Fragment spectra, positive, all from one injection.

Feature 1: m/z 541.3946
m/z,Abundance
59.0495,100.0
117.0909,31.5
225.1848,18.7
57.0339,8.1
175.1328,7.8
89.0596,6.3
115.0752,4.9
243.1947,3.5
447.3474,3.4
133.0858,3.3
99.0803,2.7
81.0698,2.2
C27H56O10, seen as [M+H]+. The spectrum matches PPG (9), CC(O)COC(C)COC(C)COC(C)COC(C)COC(C)COC(C)COC(C)COC(C)CO (MSI level 2). Stereochemistry is not determined. Eluted at 293 s.
Assigned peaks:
57.0339 = C3H5O+
59.0495 = C3H7O+
99.0803 = C6H11O+
115.0752 = C6H11O2+
117.0909 = C6H13O2+
175.1328 = C9H19O3+

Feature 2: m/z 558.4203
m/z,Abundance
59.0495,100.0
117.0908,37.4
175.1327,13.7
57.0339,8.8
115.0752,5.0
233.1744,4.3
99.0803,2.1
Best structure, with high confidence: PPG (9), CC(O)COC(C)COC(C)COC(C)COC(C)COC(C)COC(C)COC(C)COC(C)CO (C27H56O10, [M+NH4]+). Class: Organooxygen compounds. Eluted at 294 s.
Assigned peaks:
57.0339 = C3H5O+
59.0495 = C3H7O+
115.0752 = C6H11O2+
117.0908 = C6H13O2+
175.1327 = C9H19O3+
233.1744 = C12H25O4+
Chance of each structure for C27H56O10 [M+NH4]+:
PPG (9), CC(O)COC(C)COC(C)COC(C)COC(C)COC(C)COC(C)COC(C)COC(C)CO 0.97
not listed 0.03

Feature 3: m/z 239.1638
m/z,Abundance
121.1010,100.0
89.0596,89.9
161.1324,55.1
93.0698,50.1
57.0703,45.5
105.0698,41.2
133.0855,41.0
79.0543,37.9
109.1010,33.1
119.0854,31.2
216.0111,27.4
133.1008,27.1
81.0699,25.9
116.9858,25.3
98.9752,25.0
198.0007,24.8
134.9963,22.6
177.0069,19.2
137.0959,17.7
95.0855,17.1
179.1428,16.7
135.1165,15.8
Likely formula C14H22O3 ([M+H]+, ion C14H23O3+). Eluted at 294 s.
Assigned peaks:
57.0703 = C4H9+
79.0543 = C6H7+
81.0699 = C6H9+
93.0698 = C7H9+
95.0855 = C7H11+
105.0698 = C8H9+
109.1010 = C8H13+
119.0854 = C9H11+
121.1010 = C9H13+
135.1165 = C10H15+
137.0959 = C9H13O+
161.1324 = C12H17+ loss of C2H6O3
179.1428 = C12H19O+ loss of C2H4O2

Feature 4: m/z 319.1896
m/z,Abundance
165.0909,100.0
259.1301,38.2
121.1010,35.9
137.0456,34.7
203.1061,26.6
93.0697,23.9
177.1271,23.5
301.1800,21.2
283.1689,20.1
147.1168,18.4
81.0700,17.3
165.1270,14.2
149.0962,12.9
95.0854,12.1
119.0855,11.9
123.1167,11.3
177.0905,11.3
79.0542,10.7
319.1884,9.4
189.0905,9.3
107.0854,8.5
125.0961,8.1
The ion is C19H27O4+. Eluted at 295 s.
Assigned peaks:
79.0542 = C6H7+
81.0700 = C6H9+
93.0697 = C7H9+
95.0854 = C7H11+
107.0854 = C8H11+
119.0855 = C9H11+
121.1010 = C9H13+
123.1167 = C9H15+
125.0961 = C8H13O+
147.1168 = C11H15+
149.0962 = C10H13O+
165.0909 = C10H13O2+
165.1270 = C11H17O+
177.0905 = C11H13O2+
177.1271 = C12H17O+
189.0905 = C12H13O2+
203.1061 = C13H15O2+
283.1689 = C19H23O2+ loss of 2 H2O
301.1800 = C19H25O3+ loss of H2O
319.1884 = precursor

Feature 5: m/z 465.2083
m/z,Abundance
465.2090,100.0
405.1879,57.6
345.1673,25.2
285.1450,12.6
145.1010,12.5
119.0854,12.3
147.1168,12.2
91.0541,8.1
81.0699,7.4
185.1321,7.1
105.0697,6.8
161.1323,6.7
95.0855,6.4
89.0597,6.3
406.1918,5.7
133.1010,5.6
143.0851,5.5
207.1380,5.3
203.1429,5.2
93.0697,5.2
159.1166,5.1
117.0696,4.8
Likely formula C22H34O9 ([M+Na]+, ion C22H34NaO9+). Eluted at 295 s.
Assigned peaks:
81.0699 = C6H9+
89.0597 = C4H9O2+
91.0541 = C7H7+
93.0697 = C7H9+
95.0855 = C7H11+
105.0697 = C8H9+
117.0696 = C9H9+
119.0854 = C9H11+
143.0851 = C11H11+
145.1010 = C11H13+
147.1168 = C11H15+
159.1166 = C12H15+
161.1323 = C12H17+
185.1321 = C14H17+
203.1429 = C14H19O+
207.1380 = C13H19O2+
285.1450 = C16H22NaO3+
345.1673 = C18H26NaO5+
405.1879 = C20H30NaO7+ loss of C2H4O2
465.2090 = precursor

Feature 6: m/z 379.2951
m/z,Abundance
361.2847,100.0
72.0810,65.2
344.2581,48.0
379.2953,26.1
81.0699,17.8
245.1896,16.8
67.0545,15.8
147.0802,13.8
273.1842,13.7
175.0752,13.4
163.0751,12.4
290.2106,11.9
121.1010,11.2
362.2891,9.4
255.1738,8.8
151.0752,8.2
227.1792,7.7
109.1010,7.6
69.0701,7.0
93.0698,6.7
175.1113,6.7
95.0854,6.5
Likely formula C22H38N2O3 ([M+H]+, ion C22H39N2O3+). Eluted at 297 s.
Assigned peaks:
67.0545 = C5H7+
69.0701 = C5H9+
72.0810 = C4H10N+
81.0699 = C6H9+
93.0698 = C7H9+
95.0854 = C7H11+
109.1010 = C8H13+
121.1010 = C9H13+
147.0802 = C10H11O+
151.0752 = C9H11O2+
163.0751 = C10H11O2+
175.0752 = C11H11O2+
175.1113 = C12H15O+
245.1896 = C17H25O+
290.2106 = C18H28NO2+ loss of C4H11NO
344.2581 = C22H34NO2+ loss of H2O + NH3
361.2847 = C22H37N2O2+ loss of H2O
379.2953 = precursor

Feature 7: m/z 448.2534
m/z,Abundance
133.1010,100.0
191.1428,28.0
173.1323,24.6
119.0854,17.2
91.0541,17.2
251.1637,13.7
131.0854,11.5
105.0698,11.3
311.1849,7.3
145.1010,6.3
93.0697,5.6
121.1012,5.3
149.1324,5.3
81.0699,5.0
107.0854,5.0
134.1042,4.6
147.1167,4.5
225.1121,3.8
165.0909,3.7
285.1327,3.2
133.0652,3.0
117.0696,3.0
Likely formula C21H34O9 ([M+NH4]+, ion C21H38NO9+). Eluted at 297 s.
Assigned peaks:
81.0699 = C6H9+
91.0541 = C7H7+
93.0697 = C7H9+
105.0698 = C8H9+
107.0854 = C8H11+
119.0854 = C9H11+
121.1012 = C9H13+
131.0854 = C10H11+
145.1010 = C11H13+
147.1167 = C11H15+
149.1324 = C11H17+
173.1323 = C13H17+
191.1428 = C13H19O+
251.1637 = C15H23O3+
311.1849 = C17H27O5+

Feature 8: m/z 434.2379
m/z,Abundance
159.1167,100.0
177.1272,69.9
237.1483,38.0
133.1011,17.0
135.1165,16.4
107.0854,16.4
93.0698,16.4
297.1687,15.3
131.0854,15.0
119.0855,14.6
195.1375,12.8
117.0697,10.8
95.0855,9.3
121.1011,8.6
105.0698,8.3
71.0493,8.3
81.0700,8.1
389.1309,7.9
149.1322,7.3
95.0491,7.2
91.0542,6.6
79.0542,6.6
Likely formula C20H32O9 ([M+NH4]+, ion C20H36NO9+). Class: Carboxylic acids and derivatives. Eluted at 298 s.
Assigned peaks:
71.0493 = C4H7O+
79.0542 = C6H7+
81.0700 = C6H9+
91.0542 = C7H7+
93.0698 = C7H9+
95.0491 = C6H7O+
95.0855 = C7H11+
105.0698 = C8H9+
107.0854 = C8H11+
117.0697 = C9H9+
119.0855 = C9H11+
121.1011 = C9H13+
131.0854 = C10H11+
135.1165 = C10H15+
149.1322 = C11H17+
159.1167 = C12H15+
177.1272 = C12H17O+
195.1375 = C12H19O2+
237.1483 = C14H21O3+
297.1687 = C16H25O5+

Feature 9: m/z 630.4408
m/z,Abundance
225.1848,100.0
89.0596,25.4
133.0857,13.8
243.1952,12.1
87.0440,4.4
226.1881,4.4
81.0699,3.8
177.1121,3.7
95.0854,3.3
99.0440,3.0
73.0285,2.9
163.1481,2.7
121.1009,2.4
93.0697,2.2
Likely formula C30H60O12 ([M+NH4]+, ion C30H64NO12+). Class: Fatty Acyls. Eluted at 299 s.
Assigned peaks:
87.0440 = C4H7O2+
89.0596 = C4H9O2+
225.1848 = C14H25O2+
243.1952 = C14H27O3+

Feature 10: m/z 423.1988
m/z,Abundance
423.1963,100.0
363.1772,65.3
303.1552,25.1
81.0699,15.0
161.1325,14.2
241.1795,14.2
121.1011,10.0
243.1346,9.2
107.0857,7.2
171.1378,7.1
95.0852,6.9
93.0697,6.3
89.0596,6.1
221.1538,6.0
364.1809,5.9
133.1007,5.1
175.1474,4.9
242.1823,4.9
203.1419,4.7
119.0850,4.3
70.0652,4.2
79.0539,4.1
Likely formula C20H32O8 ([M+Na]+, ion C20H32NaO8+). Eluted at 299 s.
Assigned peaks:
79.0539 = C6H7+
81.0699 = C6H9+
89.0596 = C4H9O2+
93.0697 = C7H9+
95.0852 = C7H11+
107.0857 = C8H11+
119.0850 = C9H11+
121.1011 = C9H13+
161.1325 = C12H17+
171.1378 = C10H19O2+
175.1474 = C13H19+
203.1419 = C14H19O+
221.1538 = C14H21O2+
241.1795 = C14H25O3+
243.1346 = C14H20NaO2+
303.1552 = C16H24NaO4+
363.1772 = C18H28NaO6+ loss of C2H4O2
423.1963 = precursor

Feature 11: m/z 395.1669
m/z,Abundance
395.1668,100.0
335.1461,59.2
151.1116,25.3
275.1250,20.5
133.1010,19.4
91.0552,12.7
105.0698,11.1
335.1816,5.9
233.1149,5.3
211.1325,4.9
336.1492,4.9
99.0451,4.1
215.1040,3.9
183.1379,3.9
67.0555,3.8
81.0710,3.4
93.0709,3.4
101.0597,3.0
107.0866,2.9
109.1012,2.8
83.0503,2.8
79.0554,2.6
Likely formula C18H28O8 ([M+Na]+, ion C18H28NaO8+). Eluted at 301 s.
Assigned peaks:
101.0597 = C5H9O2+
105.0698 = C8H9+
109.1012 = C8H13+
151.1116 = C10H15O+
183.1379 = C11H19O2+
211.1325 = C12H19O3+
215.1040 = C12H16NaO2+
233.1149 = C12H18NaO3+
275.1250 = C14H20NaO4+
335.1461 = C16H24NaO6+ loss of C2H4O2
395.1668 = precursor

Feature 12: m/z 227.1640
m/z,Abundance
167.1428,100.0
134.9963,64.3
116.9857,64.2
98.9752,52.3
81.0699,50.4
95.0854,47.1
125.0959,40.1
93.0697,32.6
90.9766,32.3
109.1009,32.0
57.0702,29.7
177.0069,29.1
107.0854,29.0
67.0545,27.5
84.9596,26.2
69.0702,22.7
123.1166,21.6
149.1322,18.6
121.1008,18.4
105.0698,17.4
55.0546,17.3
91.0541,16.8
The ion is C13H23O3+. Eluted at 301 s.
Assigned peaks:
55.0546 = C4H7+
57.0702 = C4H9+
67.0545 = C5H7+
69.0702 = C5H9+
81.0699 = C6H9+
91.0541 = C7H7+
93.0697 = C7H9+
95.0854 = C7H11+
105.0698 = C8H9+
107.0854 = C8H11+
109.1009 = C8H13+
121.1008 = C9H13+
123.1166 = C9H15+
125.0959 = C8H13O+
149.1322 = C11H17+ loss of C2H6O3
167.1428 = C11H19O+ loss of C2H4O2
Chance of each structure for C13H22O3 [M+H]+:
Methyl dihydrojasmonate, CCCCCC1C(=O)CCC1CC(=O)OC 0.10
methyl 2-hexyl-3-oxocyclopentane-1-carboxylate, CCCCCCC1C(=O)CCC1C(=O)OC 0.07
CC(=O)OCC12COC(C)(CC1C)CC2C 0.05
not listed 0.78

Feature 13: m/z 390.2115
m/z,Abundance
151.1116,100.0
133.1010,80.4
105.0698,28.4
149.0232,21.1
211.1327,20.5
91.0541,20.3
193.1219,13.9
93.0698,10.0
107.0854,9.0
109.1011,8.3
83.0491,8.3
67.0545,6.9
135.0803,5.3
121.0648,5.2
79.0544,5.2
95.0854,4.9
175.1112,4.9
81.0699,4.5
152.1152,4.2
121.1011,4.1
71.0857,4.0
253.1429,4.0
Likely formula C18H28O8 ([M+NH4]+, ion C18H32NO8+). Class: Carboxylic acids and derivatives. Eluted at 302 s.
Assigned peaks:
67.0545 = C5H7+
71.0857 = C5H11+
79.0544 = C6H7+
81.0699 = C6H9+
83.0491 = C5H7O+
91.0541 = C7H7+
93.0698 = C7H9+
95.0854 = C7H11+
105.0698 = C8H9+
107.0854 = C8H11+
109.1011 = C8H13+
121.0648 = C8H9O+
121.1011 = C9H13+
135.0803 = C9H11O+
149.0232 = C8H5O3+
151.1116 = C10H15O+
175.1112 = C12H15O+
193.1219 = C12H17O2+
211.1327 = C12H19O3+
253.1429 = C14H21O4+

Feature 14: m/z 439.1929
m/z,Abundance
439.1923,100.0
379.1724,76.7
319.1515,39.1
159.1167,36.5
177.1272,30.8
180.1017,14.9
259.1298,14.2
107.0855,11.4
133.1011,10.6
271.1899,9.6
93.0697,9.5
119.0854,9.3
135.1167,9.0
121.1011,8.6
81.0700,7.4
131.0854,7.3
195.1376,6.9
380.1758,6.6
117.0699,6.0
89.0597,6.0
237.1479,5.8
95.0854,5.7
Likely formula C20H32O9 ([M+Na]+, ion C20H32NaO9+). Eluted at 302 s.
Assigned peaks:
81.0700 = C6H9+
89.0597 = C4H9O2+
93.0697 = C7H9+
95.0854 = C7H11+
107.0855 = C8H11+
117.0699 = C9H9+
119.0854 = C9H11+
121.1011 = C9H13+
131.0854 = C10H11+
135.1167 = C10H15+
159.1167 = C12H15+
177.1272 = C12H17O+
195.1376 = C12H19O2+
237.1479 = C14H21O3+
259.1298 = C14H20NaO3+
271.1899 = C15H27O4+
319.1515 = C16H24NaO5+
379.1724 = C18H28NaO7+ loss of C2H4O2
439.1923 = precursor

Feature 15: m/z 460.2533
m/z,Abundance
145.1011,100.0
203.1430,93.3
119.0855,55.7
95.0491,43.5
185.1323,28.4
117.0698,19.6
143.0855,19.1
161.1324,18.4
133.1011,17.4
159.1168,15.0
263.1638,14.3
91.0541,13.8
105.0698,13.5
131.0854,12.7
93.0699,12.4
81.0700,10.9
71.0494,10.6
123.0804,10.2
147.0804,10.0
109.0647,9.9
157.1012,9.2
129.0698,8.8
Likely formula C22H34O9 ([M+NH4]+, ion C22H38NO9+). Eluted at 303 s.
Assigned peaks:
71.0494 = C4H7O+
81.0700 = C6H9+
91.0541 = C7H7+
93.0699 = C7H9+
95.0491 = C6H7O+
105.0698 = C8H9+
109.0647 = C7H9O+
117.0698 = C9H9+
119.0855 = C9H11+
123.0804 = C8H11O+
129.0698 = C10H9+
131.0854 = C10H11+
143.0855 = C11H11+
145.1011 = C11H13+
147.0804 = C10H11O+
157.1012 = C12H13+
159.1168 = C12H15+
161.1324 = C12H17+
185.1323 = C14H17+
203.1430 = C14H19O+
263.1638 = C16H23O3+

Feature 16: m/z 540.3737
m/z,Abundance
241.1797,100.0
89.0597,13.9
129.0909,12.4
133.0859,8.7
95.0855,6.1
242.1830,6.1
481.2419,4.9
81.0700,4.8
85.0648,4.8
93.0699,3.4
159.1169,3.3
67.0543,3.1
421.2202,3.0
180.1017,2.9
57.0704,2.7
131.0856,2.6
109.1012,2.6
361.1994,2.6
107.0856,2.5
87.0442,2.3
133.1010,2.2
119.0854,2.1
Likely formula C26H50O10 ([M+NH4]+, ion C26H54NO10+). Eluted at 307 s.
Assigned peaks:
81.0700 = C6H9+
85.0648 = C5H9O+
89.0597 = C4H9O2+
95.0855 = C7H11+
129.0909 = C7H13O2+
241.1797 = C14H25O3+

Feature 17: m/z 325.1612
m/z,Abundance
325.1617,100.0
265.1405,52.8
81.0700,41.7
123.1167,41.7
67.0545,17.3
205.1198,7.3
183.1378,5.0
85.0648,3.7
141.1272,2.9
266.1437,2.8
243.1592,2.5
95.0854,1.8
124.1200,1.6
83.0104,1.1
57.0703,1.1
Likely formula C15H26O6 ([M+Na]+, ion C15H26NaO6+). Class: Carboxylic acids and derivatives. Eluted at 309 s.
Assigned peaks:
67.0545 = C5H7+
81.0700 = C6H9+
85.0648 = C5H9O+
123.1167 = C9H15+
141.1272 = C9H17O+
183.1378 = C11H19O2+
205.1198 = C11H18NaO2+
243.1592 = C13H23O4+ loss of C2H3NaO2
265.1405 = C13H22NaO4+ loss of C2H4O2
325.1617 = precursor
Chance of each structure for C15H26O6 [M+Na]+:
(3,6-diacetyloxy-2,4-dimethylheptyl) acetate, CC(=O)OCC(C)C(OC(C)=O)C(C)CC(C)OC(C)=O 0.05
[(3R,4S,6R)-4,6-diacetyloxy-7-methyloctan-3-yl] acetate, CCC(OC(C)=O)C(CC(OC(C)=O)C(C)C)OC(C)=O 0.04
CCCCCC(OC(C)=O)C(CCOC(C)=O)OC(C)=O (in silico) 0.03
not listed 0.88

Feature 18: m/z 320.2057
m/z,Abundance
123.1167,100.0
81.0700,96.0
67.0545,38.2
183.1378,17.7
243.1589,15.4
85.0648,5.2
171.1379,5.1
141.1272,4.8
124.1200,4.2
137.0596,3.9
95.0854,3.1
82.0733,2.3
The ion is C15H30NO6+. Eluted at 310 s.
Assigned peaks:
67.0545 = C5H7+
81.0700 = C6H9+
85.0648 = C5H9O+
123.1167 = C9H15+
141.1272 = C9H17O+
171.1379 = C10H19O2+
183.1378 = C11H19O2+
243.1589 = C13H23O4+ loss of C2H7NO2

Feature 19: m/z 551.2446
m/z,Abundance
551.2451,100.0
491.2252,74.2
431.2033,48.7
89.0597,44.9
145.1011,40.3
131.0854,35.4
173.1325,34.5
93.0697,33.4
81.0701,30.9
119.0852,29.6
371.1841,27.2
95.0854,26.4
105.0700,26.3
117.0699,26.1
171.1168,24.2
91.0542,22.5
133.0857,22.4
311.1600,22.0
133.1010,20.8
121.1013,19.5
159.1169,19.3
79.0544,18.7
Likely formula C26H40O11 ([M+Na]+, ion C26H40NaO11+). Eluted at 311 s.
Assigned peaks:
79.0544 = C6H7+
81.0701 = C6H9+
89.0597 = C4H9O2+
91.0542 = C7H7+
93.0697 = C7H9+
95.0854 = C7H11+
105.0700 = C8H9+
117.0699 = C9H9+
119.0852 = C9H11+
121.1013 = C9H13+
131.0854 = C10H11+
145.1011 = C11H13+
159.1169 = C12H15+
171.1168 = C13H15+
173.1325 = C13H17+
311.1600 = C18H24NaO3+
371.1841 = C20H28NaO5+
431.2033 = C22H32NaO7+
491.2252 = C24H36NaO9+ loss of C2H4O2
551.2451 = precursor

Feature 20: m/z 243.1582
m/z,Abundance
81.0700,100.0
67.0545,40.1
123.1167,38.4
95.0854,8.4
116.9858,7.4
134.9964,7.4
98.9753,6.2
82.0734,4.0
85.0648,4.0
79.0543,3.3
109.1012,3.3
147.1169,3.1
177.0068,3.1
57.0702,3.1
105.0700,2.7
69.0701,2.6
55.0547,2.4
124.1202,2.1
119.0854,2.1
The ion is C13H23O4+. Eluted at 311 s.
Assigned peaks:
67.0545 = C5H7+
81.0700 = C6H9+
85.0648 = C5H9O+
95.0854 = C7H11+
123.1167 = C9H15+
Chance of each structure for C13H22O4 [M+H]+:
O=C(CCCCCCCC1CO1)OCC1CO1 (in silico) 0.08
not listed 0.92

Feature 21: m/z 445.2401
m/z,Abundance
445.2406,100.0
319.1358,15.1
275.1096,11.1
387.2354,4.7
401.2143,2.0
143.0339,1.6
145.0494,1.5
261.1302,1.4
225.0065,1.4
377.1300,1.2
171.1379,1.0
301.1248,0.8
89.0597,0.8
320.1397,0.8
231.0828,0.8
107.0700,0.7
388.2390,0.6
Likely formula C20H38O9 ([M+Na]+, ion C20H38NaO9+). Class: Carboxylic acids and derivatives. Eluted at 312 s.
Assigned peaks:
89.0597 = C4H9O2+
107.0700 = C4H11O3+
143.0339 = C6H7O4+
145.0494 = C6H9O4+
171.1379 = C10H19O2+
231.0828 = C8H16NaO6+
261.1302 = C10H22NaO6+
275.1096 = C10H20NaO7+
301.1248 = C12H22NaO7+
319.1358 = C12H24NaO8+
387.2354 = C18H36NaO7+ loss of C2H2O2
401.2143 = C18H34NaO8+ loss of C2H4O
445.2406 = precursor
Chance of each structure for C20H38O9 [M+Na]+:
CCCCCCCC(=O)OCCOCCOCCOCCOCCOCC(=O)O 0.49
CCCCC(CC)C(=O)OCCOCCOCCOCCOCCOCC(=O)O 0.22
not listed 0.29

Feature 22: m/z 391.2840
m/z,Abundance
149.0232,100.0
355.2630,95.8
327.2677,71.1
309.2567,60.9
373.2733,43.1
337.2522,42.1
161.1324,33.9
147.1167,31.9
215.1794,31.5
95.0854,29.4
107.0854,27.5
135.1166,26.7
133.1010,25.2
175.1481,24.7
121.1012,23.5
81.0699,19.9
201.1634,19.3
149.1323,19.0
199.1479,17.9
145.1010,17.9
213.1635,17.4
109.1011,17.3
The ion is C24H39O4+. Class: Steroids and steroid derivatives. Eluted at 313 s.
Assigned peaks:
81.0699 = C6H9+
95.0854 = C7H11+
107.0854 = C8H11+
109.1011 = C8H13+
121.1012 = C9H13+
135.1166 = C10H15+
145.1010 = C11H13+
147.1167 = C11H15+
149.0232 = C8H5O3+
149.1323 = C11H17+
161.1324 = C12H17+
175.1481 = C13H19+
199.1479 = C15H19+
201.1634 = C15H21+
213.1635 = C16H21+
215.1794 = C16H23+
309.2567 = C23H33+ loss of CH6O4
327.2677 = C23H35O+ loss of CH2O2 + H2O
337.2522 = C24H33O+ loss of 3 H2O
355.2630 = C24H35O2+ loss of 2 H2O
373.2733 = C24H37O3+ loss of H2O

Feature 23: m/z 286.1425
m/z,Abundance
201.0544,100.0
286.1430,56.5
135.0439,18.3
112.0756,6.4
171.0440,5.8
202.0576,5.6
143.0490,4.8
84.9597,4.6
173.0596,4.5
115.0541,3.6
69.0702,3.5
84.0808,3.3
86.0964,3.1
[M+H]+ of Piperine (C17H19NO3); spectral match. O=C(C=CC=Cc1ccc2c(c1)OCO2)N1CCCCC1 Stereochemistry is not determined. Class: Alkaloids and derivatives. Eluted at 318 s.
Assigned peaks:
69.0702 = C5H9+
84.0808 = C5H10N+ tetrahydropyridinium (piperidine type)
86.0964 = C5H12N+ (*N1CCCCC1)
112.0756 = C6H10NO+ (*C(=O)N1CCCCC1)
115.0541 = C9H7+
135.0439 = C8H7O2+
143.0490 = C10H7O+
171.0440 = C11H7O2+
173.0596 = C11H9O2+ (*C=CC=Cc1ccc2c(c1)OCO2)
201.0544 = C12H9O3+ (*C(=O)C=CC=Cc1ccc2c(c1)OCO2)
286.1430 = precursor

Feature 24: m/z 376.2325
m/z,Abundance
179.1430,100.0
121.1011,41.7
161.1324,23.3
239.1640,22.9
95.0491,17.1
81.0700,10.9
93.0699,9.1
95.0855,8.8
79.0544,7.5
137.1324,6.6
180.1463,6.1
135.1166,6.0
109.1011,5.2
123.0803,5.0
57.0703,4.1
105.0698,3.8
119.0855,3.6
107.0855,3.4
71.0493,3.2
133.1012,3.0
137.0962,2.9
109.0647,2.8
Likely formula C18H30O7 ([M+NH4]+, ion C18H34NO7+). Eluted at 320 s.
Assigned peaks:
57.0703 = C4H9+
79.0544 = C6H7+
81.0700 = C6H9+
93.0699 = C7H9+
95.0491 = C6H7O+
95.0855 = C7H11+
109.1011 = C8H13+
121.1011 = C9H13+
123.0803 = C8H11O+
135.1166 = C10H15+
137.1324 = C10H17+
161.1324 = C12H17+
179.1430 = C12H19O+
239.1640 = C14H23O3+

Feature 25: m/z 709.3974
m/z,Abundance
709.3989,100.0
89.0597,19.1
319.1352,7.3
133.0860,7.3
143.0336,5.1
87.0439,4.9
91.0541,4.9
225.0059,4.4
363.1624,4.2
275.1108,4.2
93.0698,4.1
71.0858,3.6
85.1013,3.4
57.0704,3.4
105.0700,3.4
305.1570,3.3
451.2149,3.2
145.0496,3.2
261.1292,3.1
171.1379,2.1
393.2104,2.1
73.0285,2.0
Likely formula C32H62O15 ([M+Na]+, ion C32H62NaO15+). Class: Carboxylic acids and derivatives. This ion alone may not settle the call. Eluted at 321 s.
Assigned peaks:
57.0704 = C4H9+
71.0858 = C5H11+
73.0285 = C3H5O2+
85.1013 = C6H13+
87.0439 = C4H7O2+
89.0597 = C4H9O2+
91.0541 = C7H7+
93.0698 = C7H9+
105.0700 = C8H9+
143.0336 = C6H7O4+
145.0496 = C6H9O4+
171.1379 = C10H19O2+
275.1108 = C10H20NaO7+
305.1570 = C12H26NaO7+
319.1352 = C12H24NaO8+
363.1624 = C14H28NaO9+
709.3989 = precursor

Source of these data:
Species: Homo sapiens
MS platform: Q Exactive
Study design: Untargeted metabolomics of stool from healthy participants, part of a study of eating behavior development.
Sample metadata: method: C18 RP-UHPLC, Q Exactive, positive mode; extract: ethanol-water (9:1); clinical group: healthy; material: stool
Title: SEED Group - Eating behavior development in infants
